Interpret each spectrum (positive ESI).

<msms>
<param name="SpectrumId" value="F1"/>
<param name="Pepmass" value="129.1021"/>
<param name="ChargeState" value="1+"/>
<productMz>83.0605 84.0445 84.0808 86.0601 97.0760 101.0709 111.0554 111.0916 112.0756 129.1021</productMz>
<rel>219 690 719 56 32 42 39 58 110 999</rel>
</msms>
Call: The ion is C6H13N2O+. Eluted at 0.3 min.
Assigned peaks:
  129.1021: C6H13N2O+ (precursor)
  112.0756: C6H10NO+
  111.0916: C6H11N2+
  101.0709: C4H9N2O+
  97.0760: C5H9N2+
  86.0601: C4H8NO+
  84.0808: C5H10N+
  84.0445: C4H6NO+
  83.0605: C4H7N2+

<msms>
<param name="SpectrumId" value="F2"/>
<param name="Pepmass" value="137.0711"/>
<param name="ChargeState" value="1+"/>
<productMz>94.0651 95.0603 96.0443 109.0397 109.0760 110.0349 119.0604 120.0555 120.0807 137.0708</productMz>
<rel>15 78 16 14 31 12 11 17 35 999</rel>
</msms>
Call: The ion is C7H9N2O+. Eluted at 0.3 min.
Assigned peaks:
  137.0708: C7H9N2O+ (precursor)
  119.0604: C7H7N2+
  109.0760: C6H9N2+
  109.0397: C5H5N2O+
  96.0443: C5H6NO+
  95.0603: C5H7N2+
  94.0651: C6H8N+

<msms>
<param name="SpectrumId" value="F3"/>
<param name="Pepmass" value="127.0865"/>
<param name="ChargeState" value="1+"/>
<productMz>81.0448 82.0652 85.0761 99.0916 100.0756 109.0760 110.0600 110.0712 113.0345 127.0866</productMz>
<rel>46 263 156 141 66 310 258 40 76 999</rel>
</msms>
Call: The ion is C6H11N2O+. Possibly formed in the source. Eluted at 0.4 min.
Assigned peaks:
  127.0866: C6H11N2O+ (precursor)
  110.0600: C6H8NO+
  109.0760: C6H9N2+
  100.0756: C5H10NO+
  99.0916: C5H11N2+
  85.0761: C4H9N2+
  82.0652: C5H8N+
  81.0448: C4H5N2+

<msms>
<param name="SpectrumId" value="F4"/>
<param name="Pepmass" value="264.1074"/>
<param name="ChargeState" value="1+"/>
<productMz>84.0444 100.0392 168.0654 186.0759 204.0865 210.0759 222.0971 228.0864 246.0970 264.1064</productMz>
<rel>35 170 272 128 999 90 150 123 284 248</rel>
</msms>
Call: The ion is C10H18NO7+. Eluted at 0.4 min.
Assigned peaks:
  264.1064: C10H18NO7+ (precursor)
  246.0970: C10H16NO6+
  228.0864: C10H14NO5+
  222.0971: C8H16NO6+
  210.0759: C10H12NO4+
  204.0865: C8H14NO5+
  186.0759: C8H12NO4+
  168.0654: C8H10NO3+
  100.0392: C4H6NO2+

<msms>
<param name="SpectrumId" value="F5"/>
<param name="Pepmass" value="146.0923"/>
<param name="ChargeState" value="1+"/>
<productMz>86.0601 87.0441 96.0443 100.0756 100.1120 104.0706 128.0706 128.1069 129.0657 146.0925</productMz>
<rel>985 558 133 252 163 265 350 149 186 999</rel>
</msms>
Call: Ion C5H12N3O2+, likely [M+H]+ of C5H11N3O2; structure open. Eluted at 0.4 min.
Assigned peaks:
  146.0925: C5H12N3O2+ (precursor)
  129.0657: C5H9N2O2+
  104.0706: C4H10NO2+
  87.0441: C4H7O2+
  86.0601: C4H8NO+
Possible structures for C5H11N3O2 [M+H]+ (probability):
  4-guanidinobutanoic acid, NC(N)=NCCCC(=O)O (49%)
  4-(hydrazinylmethylideneamino)butanoic acid, NN=CNCCCC(=O)O (8%)
  other (43%)

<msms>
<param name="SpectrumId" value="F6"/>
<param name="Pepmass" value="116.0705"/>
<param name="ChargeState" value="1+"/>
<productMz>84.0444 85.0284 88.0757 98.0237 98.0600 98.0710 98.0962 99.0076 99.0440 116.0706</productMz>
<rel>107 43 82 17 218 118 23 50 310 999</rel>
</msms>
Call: The ion is C5H10NO2+. Possibly formed in the source. Eluted at 0.4 min.
Assigned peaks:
  116.0706: C5H10NO2+ (precursor)
  99.0440: C5H7O2+
  98.0600: C5H8NO+
  88.0757: C4H10NO+
  85.0284: C4H5O2+
  84.0444: C4H6NO+

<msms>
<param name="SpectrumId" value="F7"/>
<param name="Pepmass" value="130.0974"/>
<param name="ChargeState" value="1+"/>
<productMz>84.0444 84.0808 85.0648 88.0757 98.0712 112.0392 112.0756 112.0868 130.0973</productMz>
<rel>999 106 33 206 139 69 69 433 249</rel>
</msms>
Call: The ion is C5H12N3O+. Eluted at 0.4 min.
Assigned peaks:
  130.0973: C5H12N3O+ (precursor)
  112.0868: C5H10N3+
  98.0712: C4H8N3+
  88.0757: C4H10NO+
  84.0444: C4H6NO+
Possible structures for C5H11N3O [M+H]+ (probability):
  2-hydroxypyrrolidine-1-carboximidamide, N=C(N)N1CCCC1O (6%)
  4-guanidinobutanal, N=C(N)NCCCC=O (5%)
  other (89%)

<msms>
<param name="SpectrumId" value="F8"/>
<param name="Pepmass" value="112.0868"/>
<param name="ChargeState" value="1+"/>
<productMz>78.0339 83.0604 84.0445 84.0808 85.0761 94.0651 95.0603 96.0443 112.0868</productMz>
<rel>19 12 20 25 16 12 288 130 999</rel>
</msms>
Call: The ion is C5H10N3+. Possibly formed in the source. Eluted at 0.4 min.
Assigned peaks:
  112.0868: C5H10N3+ (precursor)
  95.0603: C5H7N2+
  85.0761: C4H9N2+
  83.0604: C4H7N2+

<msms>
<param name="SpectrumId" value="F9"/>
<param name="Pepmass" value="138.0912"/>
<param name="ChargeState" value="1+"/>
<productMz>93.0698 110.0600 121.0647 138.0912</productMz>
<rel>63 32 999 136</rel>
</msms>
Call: The ion is C8H12NO+. Class: Benzene and substituted derivatives. Eluted at 0.4 min.
Assigned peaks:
  138.0912: C8H12NO+ (precursor)
  121.0647: C8H9O+
  93.0698: C7H9+

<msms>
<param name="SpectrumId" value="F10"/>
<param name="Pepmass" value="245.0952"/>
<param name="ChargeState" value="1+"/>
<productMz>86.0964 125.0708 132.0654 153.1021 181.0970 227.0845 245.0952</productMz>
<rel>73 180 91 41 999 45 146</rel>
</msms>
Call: Ion C10H17N2O3S+, likely [M+H]+ of C10H16N2O3S; structure open. Class: Carboxylic acids and derivatives. Eluted at 0.4 min.
Assigned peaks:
  245.0952: C10H17N2O3S+ (precursor)
  227.0845: C10H15N2O2S+
  181.0970: C9H13N2O2+
  153.1021: C8H13N2O+
  132.0654: C5H10NO3+
  125.0708: C6H9N2O+
  86.0964: C5H12N+
Possible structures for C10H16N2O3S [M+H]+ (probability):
  Cyclo(L-Pro-OMet), C[S+]([O-])CCC1NC(=O)C2CCCN2C1=O (50%)
  other (50%)

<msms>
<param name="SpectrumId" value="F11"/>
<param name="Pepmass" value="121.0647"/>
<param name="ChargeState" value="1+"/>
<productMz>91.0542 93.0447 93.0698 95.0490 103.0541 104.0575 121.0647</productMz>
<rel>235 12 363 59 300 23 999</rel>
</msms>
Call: The ion is C8H9O+. Eluted at 0.4 min.
Assigned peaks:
  121.0647: C8H9O+ (precursor)
  103.0541: C8H7+
  95.0490: C6H7O+
  93.0698: C7H9+
  91.0542: C7H7+

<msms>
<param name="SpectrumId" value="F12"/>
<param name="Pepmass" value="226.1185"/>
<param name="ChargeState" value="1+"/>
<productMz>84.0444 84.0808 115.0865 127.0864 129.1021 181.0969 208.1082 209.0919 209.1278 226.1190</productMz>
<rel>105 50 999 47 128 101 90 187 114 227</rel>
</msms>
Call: Ion C10H16N3O3+, likely [M+H]+ of C10H15N3O3; structure open. Class: Carboxylic acids and derivatives. Eluted at 0.5 min.
Assigned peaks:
  226.1190: C10H16N3O3+ (precursor)
  209.0919: C10H13N2O3+
  208.1082: C10H14N3O2+
  181.0969: C9H13N2O2+
  129.1021: C6H13N2O+
  127.0864: C6H11N2O+
  115.0865: C5H11N2O+
  84.0808: C5H10N+
  84.0444: C4H6NO+
Possible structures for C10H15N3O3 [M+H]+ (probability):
  NC(=O)C1CCCN1C(=O)C1CCC(=O)N1 (8%)
  5-oxo-N-(2-oxopiperidin-3-yl)pyrrolidine-2-carboxamide, O=C1CCC(C(=O)NC2CCCNC2=O)N1 (4%)
  other (88%)

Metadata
Organism or sample type: Homo sapiens
Mass spectrometer: Q Exactive
Run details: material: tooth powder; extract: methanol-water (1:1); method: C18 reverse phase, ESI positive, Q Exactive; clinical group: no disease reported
Project: phase2 1000 teeth
Repository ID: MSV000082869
